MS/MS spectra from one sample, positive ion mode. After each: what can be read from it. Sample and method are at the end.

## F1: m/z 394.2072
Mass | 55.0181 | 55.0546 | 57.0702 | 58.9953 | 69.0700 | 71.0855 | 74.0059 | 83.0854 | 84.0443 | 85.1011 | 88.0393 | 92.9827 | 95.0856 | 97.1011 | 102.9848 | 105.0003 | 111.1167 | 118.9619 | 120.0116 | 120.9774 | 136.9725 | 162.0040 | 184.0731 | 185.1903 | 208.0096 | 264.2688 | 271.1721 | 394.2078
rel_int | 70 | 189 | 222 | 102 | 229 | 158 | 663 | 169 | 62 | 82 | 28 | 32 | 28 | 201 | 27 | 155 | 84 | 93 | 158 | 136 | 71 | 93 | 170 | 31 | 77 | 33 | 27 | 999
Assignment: Likely formula C18H35NO4S2 ([M+H]+, ion C18H36NO4S2+). Likely class: Carboxylic acids and derivatives. RT 13.0 min.
Annotated peaks: 55.0181 C3H3O+; 55.0546 C4H7+; 57.0702 C4H9+; 58.9953 C2H3S+; 69.0700 C5H9+; 71.0855 C5H11+; 74.0059 C2H4NS+; 83.0854 C6H11+; 84.0443 C4H6NO+; 85.1011 C6H13+; 88.0393 C3H6NO2+; 92.9827 C2H5S2+; 95.0856 C7H11+; 97.1011 C7H13+; 102.9848 C3H3O2S+; 105.0003 C3H5O2S+; 111.1167 C8H15+; 118.9619 C3H3OS2+; 120.0116 C3H6NO2S+; 120.9774 C3H5OS2+; 136.9725 C3H5O2S2+; 162.0040 C5H8NOS2+; 184.0731 C9H12O4+•; 185.1903 C12H25O+; 208.0096 C6H10NO3S2+; 271.1721 C15H27O2S+; 394.2078 precursor
Ranked candidates for C18H35NO4S2 [M+H]+: CCCCCCCCCCCCOC(=O)CCSSCC(N)C(=O)O (in silico): 0.21; something else: 0.79

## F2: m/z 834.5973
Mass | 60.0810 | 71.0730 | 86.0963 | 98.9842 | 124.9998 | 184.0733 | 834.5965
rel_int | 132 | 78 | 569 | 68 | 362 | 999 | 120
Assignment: [M+H]+ of PC 40:6, C48H84NO8P (rule-based lipid annotation). RT 13.0 min.
Annotated peaks: 60.0810 C3H10N+; 86.0963 C5H12N+; 98.9842 H4O4P+; 124.9998 C2H6O4P+; 184.0733 C5H15NO4P+; 834.5965 precursor

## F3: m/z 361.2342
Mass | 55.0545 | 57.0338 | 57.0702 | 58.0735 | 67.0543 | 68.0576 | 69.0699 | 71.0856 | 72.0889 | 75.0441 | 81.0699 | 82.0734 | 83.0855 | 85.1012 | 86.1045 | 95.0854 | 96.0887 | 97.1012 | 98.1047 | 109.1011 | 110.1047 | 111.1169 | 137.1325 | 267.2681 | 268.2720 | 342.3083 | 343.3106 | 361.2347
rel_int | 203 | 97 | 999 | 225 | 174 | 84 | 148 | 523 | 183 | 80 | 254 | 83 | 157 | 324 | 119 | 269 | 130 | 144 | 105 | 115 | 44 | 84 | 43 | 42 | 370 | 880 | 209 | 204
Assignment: Composition C20H34NaO4+; not identified further. Another ion of the same compound would help confirm this. RT 12.9 min.
Annotated peaks: 55.0545 C4H7+; 57.0338 C3H5O+; 57.0702 C4H9+; 67.0543 C5H7+; 69.0699 C5H9+; 71.0856 C5H11+; 75.0441 C3H7O2+; 81.0699 C6H9+; 83.0855 C6H11+; 85.1012 C6H13+; 95.0854 C7H11+; 97.1012 C7H13+; 109.1011 C8H13+; 111.1169 C8H15+; 137.1325 C10H17+; 361.2347 precursor

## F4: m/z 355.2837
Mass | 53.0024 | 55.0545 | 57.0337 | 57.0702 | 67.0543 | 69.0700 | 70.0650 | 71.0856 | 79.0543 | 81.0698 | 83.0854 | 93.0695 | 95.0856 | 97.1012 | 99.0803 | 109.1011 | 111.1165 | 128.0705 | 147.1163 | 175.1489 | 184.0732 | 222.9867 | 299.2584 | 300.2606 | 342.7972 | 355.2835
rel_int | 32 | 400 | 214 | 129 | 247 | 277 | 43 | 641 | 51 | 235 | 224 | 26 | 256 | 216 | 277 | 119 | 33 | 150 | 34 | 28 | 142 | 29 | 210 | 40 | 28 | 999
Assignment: Composition C21H39O4+; not identified further. RT 13.1 min.
Annotated peaks: 53.0024 C3HO+; 55.0545 C4H7+; 57.0337 C3H5O+; 57.0702 C4H9+; 67.0543 C5H7+; 69.0700 C5H9+; 71.0856 C5H11+; 79.0543 C6H7+; 81.0698 C6H9+; 83.0854 C6H11+; 93.0695 C7H9+; 95.0856 C7H11+; 97.1012 C7H13+; 99.0803 C6H11O+; 109.1011 C8H13+; 111.1165 C8H15+; 147.1163 C11H15+; 175.1489 C13H19+; 299.2584 C18H35O3+ loss of C3H4O; 355.2835 precursor

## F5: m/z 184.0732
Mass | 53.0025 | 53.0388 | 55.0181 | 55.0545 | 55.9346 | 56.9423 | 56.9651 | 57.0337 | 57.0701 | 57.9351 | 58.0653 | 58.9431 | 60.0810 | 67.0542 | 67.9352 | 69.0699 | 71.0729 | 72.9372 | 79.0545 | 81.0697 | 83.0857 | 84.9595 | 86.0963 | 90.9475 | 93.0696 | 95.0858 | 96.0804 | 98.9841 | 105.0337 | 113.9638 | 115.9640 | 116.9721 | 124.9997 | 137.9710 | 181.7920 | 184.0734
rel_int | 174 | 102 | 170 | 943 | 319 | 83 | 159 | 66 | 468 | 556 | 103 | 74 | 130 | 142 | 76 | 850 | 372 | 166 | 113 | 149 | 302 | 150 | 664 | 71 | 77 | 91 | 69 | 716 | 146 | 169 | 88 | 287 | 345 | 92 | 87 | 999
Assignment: Composition C5H15NO4P+; not identified further. Possibly formed in the source. RT 13.8 min.
Annotated peaks: 53.0025 C3HO+; 53.0388 C4H5+; 55.0181 C3H3O+; 55.0545 C4H7+; 57.0337 C3H5O+; 57.0701 C4H9+; 58.0653 C3H8N+; 60.0810 C3H10N+; 67.0542 C5H7+; 69.0699 C5H9+; 86.0963 C5H12N+ loss of H3PO4; 98.9841 H4O4P+ loss of C5H11N; 124.9997 C2H6O4P+ loss of C3H9N; 184.0734 precursor

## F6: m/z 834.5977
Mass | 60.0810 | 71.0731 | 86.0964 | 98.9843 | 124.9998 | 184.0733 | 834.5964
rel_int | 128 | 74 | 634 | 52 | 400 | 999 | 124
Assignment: Level 3: PC 40:6 | C48H84NO8P | [M+H]+. RT 13.5 min.
Annotated peaks: 60.0810 C3H10N+; 86.0964 C5H12N+; 98.9843 H4O4P+; 124.9998 C2H6O4P+; 184.0733 C5H15NO4P+; 834.5964 precursor

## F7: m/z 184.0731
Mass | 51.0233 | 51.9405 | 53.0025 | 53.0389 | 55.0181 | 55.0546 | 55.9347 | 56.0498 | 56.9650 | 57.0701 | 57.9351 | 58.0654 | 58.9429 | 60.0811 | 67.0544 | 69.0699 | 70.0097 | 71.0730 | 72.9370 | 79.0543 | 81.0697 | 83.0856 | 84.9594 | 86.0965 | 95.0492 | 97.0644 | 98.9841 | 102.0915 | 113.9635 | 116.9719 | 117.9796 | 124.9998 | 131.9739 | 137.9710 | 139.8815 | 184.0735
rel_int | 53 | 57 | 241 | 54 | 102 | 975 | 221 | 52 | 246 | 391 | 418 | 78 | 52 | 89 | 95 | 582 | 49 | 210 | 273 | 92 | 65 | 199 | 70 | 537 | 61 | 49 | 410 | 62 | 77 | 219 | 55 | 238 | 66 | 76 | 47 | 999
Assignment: Composition C5H15NO4P+; not identified further. Possibly formed in the source. RT 13.3 min.
Annotated peaks: 51.0233 C4H3+; 53.0025 C3HO+; 53.0389 C4H5+; 55.0181 C3H3O+; 55.0546 C4H7+; 56.0498 C3H6N+; 57.0701 C4H9+; 58.0654 C3H8N+; 60.0811 C3H10N+; 67.0544 C5H7+; 69.0699 C5H9+; 86.0965 C5H12N+ loss of H3PO4; 98.9841 H4O4P+ loss of C5H11N; 102.0915 C5H12NO+ loss of H3O3P; 124.9998 C2H6O4P+ loss of C3H9N; 184.0735 precursor

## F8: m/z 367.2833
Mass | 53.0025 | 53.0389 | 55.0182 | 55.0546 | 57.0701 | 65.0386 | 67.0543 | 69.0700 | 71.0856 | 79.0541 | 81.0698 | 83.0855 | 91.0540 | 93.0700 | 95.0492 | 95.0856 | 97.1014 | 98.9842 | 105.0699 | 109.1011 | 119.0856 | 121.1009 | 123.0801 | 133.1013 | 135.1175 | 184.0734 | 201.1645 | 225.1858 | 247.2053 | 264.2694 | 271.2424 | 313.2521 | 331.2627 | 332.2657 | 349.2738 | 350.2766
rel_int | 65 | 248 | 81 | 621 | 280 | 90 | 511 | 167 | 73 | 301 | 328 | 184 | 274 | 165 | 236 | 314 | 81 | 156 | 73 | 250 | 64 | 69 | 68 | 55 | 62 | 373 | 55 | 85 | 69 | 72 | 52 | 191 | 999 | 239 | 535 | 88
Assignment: Precursor ion composition C22H39O4+; no structure assigned. RT 13.6 min.
Annotated peaks: 53.0025 C3HO+; 53.0389 C4H5+; 55.0182 C3H3O+; 55.0546 C4H7+; 57.0701 C4H9+; 65.0386 C5H5+; 67.0543 C5H7+; 69.0700 C5H9+; 71.0856 C5H11+; 79.0541 C6H7+; 81.0698 C6H9+; 83.0855 C6H11+; 91.0540 C7H7+; 93.0700 C7H9+; 95.0492 C6H7O+; 95.0856 C7H11+; 97.1014 C7H13+; 105.0699 C8H9+; 109.1011 C8H13+; 119.0856 C9H11+; 121.1009 C9H13+; 123.0801 C8H11O+; 133.1013 C10H13+; 135.1175 C10H15+; 184.0734 C9H12O4+•; 201.1645 C15H21+; 225.1858 C14H25O2+; 247.2053 C17H27O+; 271.2424 C20H31+ loss of C2H8O4; 313.2521 C22H33O+ loss of 3 H2O; 331.2627 C22H35O2+ loss of 2 H2O; 349.2738 C22H37O3+ loss of H2O

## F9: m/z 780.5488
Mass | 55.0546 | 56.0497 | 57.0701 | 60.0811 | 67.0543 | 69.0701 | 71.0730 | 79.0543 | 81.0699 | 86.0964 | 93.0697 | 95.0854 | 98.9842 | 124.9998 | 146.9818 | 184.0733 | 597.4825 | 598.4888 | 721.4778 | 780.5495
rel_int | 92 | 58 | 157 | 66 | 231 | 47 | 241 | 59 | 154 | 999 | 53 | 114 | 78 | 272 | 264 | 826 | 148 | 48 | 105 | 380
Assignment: Lipid PC 34:2 (C42H80NO8P, [M+Na]+); chains and positions are not fixed. Another ion of the same compound would help confirm this. RT 13.7 min.
Annotated peaks: 55.0546 C4H7+; 56.0497 C3H6N+; 57.0701 C4H9+; 60.0811 C3H10N+; 67.0543 C5H7+; 69.0701 C5H9+; 79.0543 C6H7+; 81.0699 C6H9+; 86.0964 C5H12N+; 93.0697 C7H9+; 95.0854 C7H11+; 146.9818 C2H5NaO4P+; 721.4778 C39H71NaO8P+ loss of C3H9N; 780.5495 precursor

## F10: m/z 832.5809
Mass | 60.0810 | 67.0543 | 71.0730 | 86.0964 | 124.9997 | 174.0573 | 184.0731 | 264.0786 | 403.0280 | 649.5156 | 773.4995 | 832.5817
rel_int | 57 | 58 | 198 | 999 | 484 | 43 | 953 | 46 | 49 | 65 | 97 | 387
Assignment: Lipid: PC 40:7 (C48H82NO8P, [M+H]+). RT 13.9 min.
Annotated peaks: 60.0810 C3H10N+; 67.0543 C5H7+; 86.0964 C5H12N+; 124.9997 C2H6O4P+; 184.0731 C5H15NO4P+; 264.0786 C13H15NO3P+; 649.5156 C36H74O7P+; 832.5817 precursor

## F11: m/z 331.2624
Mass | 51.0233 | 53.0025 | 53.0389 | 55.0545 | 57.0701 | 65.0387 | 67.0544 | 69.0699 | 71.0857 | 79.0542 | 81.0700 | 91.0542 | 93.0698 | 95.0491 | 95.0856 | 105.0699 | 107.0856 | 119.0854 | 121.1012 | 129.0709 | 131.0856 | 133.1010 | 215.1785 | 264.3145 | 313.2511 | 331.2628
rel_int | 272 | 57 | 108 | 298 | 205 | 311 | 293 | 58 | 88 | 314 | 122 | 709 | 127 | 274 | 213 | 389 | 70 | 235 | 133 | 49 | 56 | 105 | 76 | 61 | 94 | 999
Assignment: Composition C22H35O2+; not identified further. Possibly an in-source product of F8. RT 13.6 min.
Annotated peaks: 51.0233 C4H3+; 53.0025 C3HO+; 53.0389 C4H5+; 55.0545 C4H7+; 57.0701 C4H9+; 65.0387 C5H5+; 67.0544 C5H7+; 69.0699 C5H9+; 71.0857 C5H11+; 79.0542 C6H7+; 81.0700 C6H9+; 91.0542 C7H7+; 93.0698 C7H9+; 95.0491 C6H7O+; 95.0856 C7H11+; 105.0699 C8H9+; 107.0856 C8H11+; 119.0854 C9H11+; 121.1012 C9H13+; 131.0856 C10H11+; 133.1010 C10H13+; 215.1785 C16H23+; 331.2628 precursor

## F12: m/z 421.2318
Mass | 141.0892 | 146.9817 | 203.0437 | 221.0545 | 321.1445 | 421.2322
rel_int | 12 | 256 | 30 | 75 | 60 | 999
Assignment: Likely formula C18H39O7P ([M+Na]+, ion C18H39NaO7P+). RT 12.9 min.
Annotated peaks: 141.0892 C6H14NaO2+; 146.9817 C2H5NaO4P+; 203.0437 C6H13NaO4P+; 221.0545 C6H15NaO5P+; 321.1445 C12H27NaO6P+; 421.2322 precursor
Ranked candidates for C18H39O7P [M+Na]+: Tri(butoxyethyl)phosphate, CCCCOCCOP(=O)(OCCOCCCC)OCCOCCCC: 0.17; something else: 0.83

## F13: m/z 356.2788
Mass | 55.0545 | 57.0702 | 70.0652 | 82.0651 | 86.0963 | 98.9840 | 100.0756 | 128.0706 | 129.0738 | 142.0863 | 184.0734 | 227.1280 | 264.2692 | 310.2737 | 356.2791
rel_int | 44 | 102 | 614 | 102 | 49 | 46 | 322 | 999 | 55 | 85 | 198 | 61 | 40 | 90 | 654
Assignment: Composition C20H38NO4+; not identified further. RT 12.9 min.
Annotated peaks: 55.0545 C4H7+; 57.0702 C4H9+; 70.0652 C4H8N+; 82.0651 C5H8N+; 86.0963 C5H12N+; 100.0756 C5H10NO+; 128.0706 C6H10NO2+; 142.0863 C7H12NO2+; 184.0734 C9H12O4+•; 227.1280 C12H19O4+; 264.2692 C18H34N+ loss of C2H4O4; 310.2737 C19H36NO2+ loss of CH2O2; 356.2791 precursor

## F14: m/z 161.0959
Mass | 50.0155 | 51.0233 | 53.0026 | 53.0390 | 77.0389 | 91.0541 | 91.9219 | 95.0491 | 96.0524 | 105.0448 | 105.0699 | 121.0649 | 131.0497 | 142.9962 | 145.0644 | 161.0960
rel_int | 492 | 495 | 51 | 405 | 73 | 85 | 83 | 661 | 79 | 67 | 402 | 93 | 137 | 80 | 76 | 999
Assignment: Composition C11H13O+; not identified further. RT 12.9 min.
Annotated peaks: 50.0155 C4H2+•; 51.0233 C4H3+; 53.0026 C3HO+; 53.0390 C4H5+; 77.0389 C6H5+ loss of C5H8O; 91.0541 C7H7+ loss of C4H6O; 95.0491 C6H7O+ loss of C5H6; 105.0699 C8H9+ loss of C3H4O; 121.0649 C8H9O+ loss of C3H4; 131.0497 C9H7O+ loss of C2H6; 145.0644 C10H9O+ loss of CH4; 161.0960 precursor

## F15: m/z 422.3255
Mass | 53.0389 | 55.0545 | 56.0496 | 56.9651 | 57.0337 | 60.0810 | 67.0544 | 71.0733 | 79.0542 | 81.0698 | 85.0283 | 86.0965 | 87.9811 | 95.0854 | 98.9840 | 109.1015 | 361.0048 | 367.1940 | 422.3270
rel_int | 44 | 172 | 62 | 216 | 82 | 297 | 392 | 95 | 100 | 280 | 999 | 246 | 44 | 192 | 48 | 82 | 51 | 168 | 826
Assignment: Composition C25H44NO4+; not identified further. RT 13.5 min.
Annotated peaks: 53.0389 C4H5+; 55.0545 C4H7+; 56.0496 C3H6N+; 57.0337 C3H5O+; 60.0810 C3H10N+; 67.0544 C5H7+; 79.0542 C6H7+; 81.0698 C6H9+; 85.0283 C4H5O2+; 86.0965 C5H12N+; 95.0854 C7H11+; 109.1015 C8H13+; 422.3270 precursor

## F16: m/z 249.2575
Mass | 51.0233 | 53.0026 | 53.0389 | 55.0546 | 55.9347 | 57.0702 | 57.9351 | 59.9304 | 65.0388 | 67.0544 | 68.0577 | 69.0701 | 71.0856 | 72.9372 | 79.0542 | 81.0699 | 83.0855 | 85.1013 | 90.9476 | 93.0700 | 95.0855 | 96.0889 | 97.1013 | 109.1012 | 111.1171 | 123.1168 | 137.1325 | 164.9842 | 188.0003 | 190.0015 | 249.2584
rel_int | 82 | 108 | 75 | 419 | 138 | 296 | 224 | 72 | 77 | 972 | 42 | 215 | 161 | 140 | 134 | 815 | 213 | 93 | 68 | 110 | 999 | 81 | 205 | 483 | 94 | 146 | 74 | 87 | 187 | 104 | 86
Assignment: Composition C18H33+; not identified further. RT 13.0 min.
Annotated peaks: 51.0233 C4H3+; 53.0389 C4H5+; 55.0546 C4H7+; 57.0702 C4H9+; 65.0388 C5H5+; 67.0544 C5H7+; 69.0701 C5H9+; 71.0856 C5H11+; 79.0542 C6H7+; 81.0699 C6H9+; 83.0855 C6H11+; 85.1013 C6H13+; 93.0700 C7H9+; 95.0855 C7H11+; 97.1013 C7H13+; 109.1012 C8H13+; 111.1171 C8H15+; 123.1168 C9H15+; 137.1325 C10H17+; 249.2584 precursor

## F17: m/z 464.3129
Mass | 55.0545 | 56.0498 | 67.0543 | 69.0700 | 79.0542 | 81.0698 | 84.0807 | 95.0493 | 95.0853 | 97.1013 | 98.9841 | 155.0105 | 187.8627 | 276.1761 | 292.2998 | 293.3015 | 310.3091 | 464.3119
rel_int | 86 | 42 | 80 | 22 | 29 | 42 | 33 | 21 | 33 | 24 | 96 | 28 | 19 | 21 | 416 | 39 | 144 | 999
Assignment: Level 3: C23H46NO6P | [M+H]+ | LPE O-18:2 or isomer. (ether lysophosphatidylethanolamine). RT 13.7 min.
Annotated peaks: 79.0542 C6H7+; 81.0698 C6H9+; 84.0807 C5H10N+; 95.0853 C7H11+; 97.1013 C7H13+; 98.9841 H4O4P+; 155.0105 C3H8O5P+; 292.2998 C20H38N+; 310.3091 C20H40NO+; 464.3119 precursor

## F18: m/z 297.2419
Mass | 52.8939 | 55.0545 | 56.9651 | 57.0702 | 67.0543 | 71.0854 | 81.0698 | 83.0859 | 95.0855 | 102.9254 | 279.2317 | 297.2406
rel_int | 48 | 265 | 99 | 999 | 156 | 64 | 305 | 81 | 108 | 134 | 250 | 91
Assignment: Composition C18H33O3+; not identified further. RT 13.5 min.
Annotated peaks: 55.0545 C4H7+; 57.0702 C4H9+; 67.0543 C5H7+; 71.0854 C5H11+; 81.0698 C6H9+; 83.0859 C6H11+; 95.0855 C7H11+; 279.2317 C18H31O2+ loss of H2O; 297.2406 precursor

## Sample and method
Source: Homo sapiens
MS platform: Q Exactive
This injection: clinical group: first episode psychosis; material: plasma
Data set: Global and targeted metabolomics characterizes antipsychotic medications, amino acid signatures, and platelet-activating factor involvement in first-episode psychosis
